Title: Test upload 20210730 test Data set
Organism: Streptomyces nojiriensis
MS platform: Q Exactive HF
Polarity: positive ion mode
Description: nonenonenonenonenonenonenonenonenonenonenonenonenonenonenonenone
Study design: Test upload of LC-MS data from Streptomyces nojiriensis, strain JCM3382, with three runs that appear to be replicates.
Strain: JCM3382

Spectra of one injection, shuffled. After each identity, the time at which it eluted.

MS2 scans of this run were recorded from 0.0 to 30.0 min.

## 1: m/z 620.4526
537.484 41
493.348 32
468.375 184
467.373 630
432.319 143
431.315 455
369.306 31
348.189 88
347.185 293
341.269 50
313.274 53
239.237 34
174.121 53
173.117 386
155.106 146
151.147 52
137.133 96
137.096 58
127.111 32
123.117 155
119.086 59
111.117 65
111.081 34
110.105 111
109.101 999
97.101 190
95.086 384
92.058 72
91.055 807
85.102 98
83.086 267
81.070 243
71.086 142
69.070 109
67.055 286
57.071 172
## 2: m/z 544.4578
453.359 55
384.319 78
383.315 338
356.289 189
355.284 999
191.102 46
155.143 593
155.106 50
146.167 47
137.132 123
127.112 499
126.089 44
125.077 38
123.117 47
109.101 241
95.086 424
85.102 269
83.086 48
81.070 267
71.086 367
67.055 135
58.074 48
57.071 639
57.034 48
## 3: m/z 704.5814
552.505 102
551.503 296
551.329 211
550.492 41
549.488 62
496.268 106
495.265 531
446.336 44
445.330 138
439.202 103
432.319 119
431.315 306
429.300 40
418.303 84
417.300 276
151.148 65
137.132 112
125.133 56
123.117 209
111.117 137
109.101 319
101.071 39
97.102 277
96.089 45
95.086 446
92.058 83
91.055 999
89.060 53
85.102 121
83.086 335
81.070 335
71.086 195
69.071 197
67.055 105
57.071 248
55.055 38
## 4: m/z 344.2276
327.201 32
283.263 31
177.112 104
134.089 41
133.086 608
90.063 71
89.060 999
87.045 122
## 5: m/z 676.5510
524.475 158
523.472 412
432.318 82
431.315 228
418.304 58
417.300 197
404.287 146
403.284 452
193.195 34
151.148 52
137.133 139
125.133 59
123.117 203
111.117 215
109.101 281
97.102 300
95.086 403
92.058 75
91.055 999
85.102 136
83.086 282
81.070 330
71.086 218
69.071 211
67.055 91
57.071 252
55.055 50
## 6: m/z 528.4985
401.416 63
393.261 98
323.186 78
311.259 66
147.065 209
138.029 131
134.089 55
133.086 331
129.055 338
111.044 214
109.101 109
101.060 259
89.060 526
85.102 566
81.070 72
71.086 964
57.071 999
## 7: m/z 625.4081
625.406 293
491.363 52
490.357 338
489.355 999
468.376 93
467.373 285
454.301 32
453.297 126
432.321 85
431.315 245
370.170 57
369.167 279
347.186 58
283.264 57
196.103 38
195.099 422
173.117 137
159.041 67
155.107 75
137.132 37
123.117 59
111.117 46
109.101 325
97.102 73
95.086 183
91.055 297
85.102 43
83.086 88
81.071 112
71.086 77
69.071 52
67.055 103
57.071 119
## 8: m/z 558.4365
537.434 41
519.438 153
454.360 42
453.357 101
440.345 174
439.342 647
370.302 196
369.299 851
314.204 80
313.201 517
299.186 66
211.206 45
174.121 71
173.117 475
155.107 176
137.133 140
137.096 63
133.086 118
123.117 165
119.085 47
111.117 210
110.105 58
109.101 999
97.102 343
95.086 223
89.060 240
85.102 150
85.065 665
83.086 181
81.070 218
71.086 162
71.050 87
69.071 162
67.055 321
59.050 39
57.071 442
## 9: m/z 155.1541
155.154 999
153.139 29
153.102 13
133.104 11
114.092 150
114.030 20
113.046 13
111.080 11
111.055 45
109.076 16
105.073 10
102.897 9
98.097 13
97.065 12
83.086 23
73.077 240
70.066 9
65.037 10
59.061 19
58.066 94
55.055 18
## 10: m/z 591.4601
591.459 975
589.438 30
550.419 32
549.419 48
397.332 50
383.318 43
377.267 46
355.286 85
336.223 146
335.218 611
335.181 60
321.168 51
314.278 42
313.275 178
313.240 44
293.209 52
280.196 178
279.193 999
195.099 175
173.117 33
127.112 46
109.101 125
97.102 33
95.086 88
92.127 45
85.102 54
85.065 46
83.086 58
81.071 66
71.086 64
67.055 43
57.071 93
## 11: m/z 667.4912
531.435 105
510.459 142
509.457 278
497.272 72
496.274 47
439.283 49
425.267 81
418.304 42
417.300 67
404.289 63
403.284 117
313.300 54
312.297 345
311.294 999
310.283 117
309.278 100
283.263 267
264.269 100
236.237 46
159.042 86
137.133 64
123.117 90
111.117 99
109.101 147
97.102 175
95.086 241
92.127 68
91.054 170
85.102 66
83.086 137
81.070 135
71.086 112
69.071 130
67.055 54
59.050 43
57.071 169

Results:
1 (620.4526): Likely formula C36H58O7 ([M+NH4]+, ion C36H62NO7+). Retention time: 26.88 min.
2 (544.4578): Likely formula C31H58O6 ([M+NH4]+, ion C31H62NO6+). Retention time: 25.03 min.
3 (704.5814): Peaks explained: 109.101 C8H13+, 97.102 C7H13+, 95.086 C7H11+, 91.055 C7H7+, 83.086 C6H11+, 81.070 C6H9+. Likely formula C43H74O6 ([M+NH4]+, ion C43H78NO6+). Class: Glycerolipids. Estimated probability 0.91. Retention time: 26.93 min.
Chance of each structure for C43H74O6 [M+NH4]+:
- 0.29 CCCCCCCCCCCCCCCC(=O)OCC(COC(=O)CCCCCCCCCCCCCCC)OC(=O)Cc1ccccc1
- 0.09 CCCCCCCCCCCCCCCC(=O)OCC(COC(=O)Cc1ccccc1)OC(=O)CCCCCCCCCCCCCCC (in silico)
- 0.62 none of these
4 (344.2276): C14H30O8, seen as [M+NH4]+; assigned to heptaethylene glycol, OCCOCCOCCOCCOCCOCCOCCO. Retention time: 27.38 min.
Chance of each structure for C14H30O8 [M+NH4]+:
- 0.95 heptaethylene glycol, OCCOCCOCCOCCOCCOCCOCCO
- 0.05 none of these
5 (676.5510): Peaks explained: 403.284 C25H39O4+, 91.055 C7H7+. Likely formula C41H70O6 ([M+NH4]+, ion C41H74NO6+). Estimated probability 0.99. Retention time: 26.91 min.
6 (528.4985): Likely formula C32H62O4 ([M+NH4]+, ion C32H66NO4+). Retention time: 27.25 min.
Chance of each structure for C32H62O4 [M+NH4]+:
- 0.17 bis(11-methyldodecyl) hexanedioate, CC(C)CCCCCCCCCCOC(=O)CCCCC(=O)OCCCCCCCCCCC(C)C
- 0.06 ditridecyl hexanedioate, CCCCCCCCCCCCCOC(=O)CCCCC(=O)OCCCCCCCCCCCCC
- 0.04 bis(3-butylnonyl) hexanedioate, CCCCCCC(CCCC)CCOC(=O)CCCCC(=O)OCCC(CCCC)CCCCCC
- 0.73 none of these
7 (625.4081): Likely formula C36H58O7 ([M+Na]+, ion C36H58NaO7+). Another ion of the same compound would help confirm this. Estimated probability 0.91. Retention time: 26.82 min.
8 (558.4365): Main product ions: 439.342 C26H47O5+, 109.101 C8H13+, 85.065 C5H9O+. Likely formula C31H56O7 ([M+NH4]+, ion C31H60NO7+). Estimated probability 0.98. Retention time: 26.01 min.
9 (155.1541): Main product ions: 98.097 C6H12N+, 83.086 C6H11+, 73.077 C3H9N2+, 59.061 C2H7N2+, 58.066 C3H8N+, 55.055 C4H7+. The ion is C9H19N2+. Estimated probability 0.99. Retention time: 27.38 min.
Chance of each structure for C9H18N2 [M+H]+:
- 0.13 N'-cyclohexyl-N,N-dimethylmethanimidamide, CN(C)C=NC1CCCCC1
- 0.11 N'-cyclohexylpropanimidamide, CCC(N)=NC1CCCCC1
- 0.03 N-cyclohexyl-N-methylethanimidamide, CC(=N)N(C)C1CCCCC1
- 0.73 none of these
10 (591.4601): Peaks explained: 313.275 C19H37O3+, 279.193 C15H28NaO3+, 195.099 C9H16NaO3+, 109.101 C8H13+. Likely formula C34H64O6 ([M+Na]+, ion C34H64NaO6+). Class: Glycerolipids. Estimated probability 0.95. Retention time: 25.16 min.
11 (667.4912): Likely formula C40H68O6 ([M+Na]+, ion C40H68NaO6+). Another ion of the same compound would help confirm this. Estimated probability 0.92. Retention time: 24.99 min.
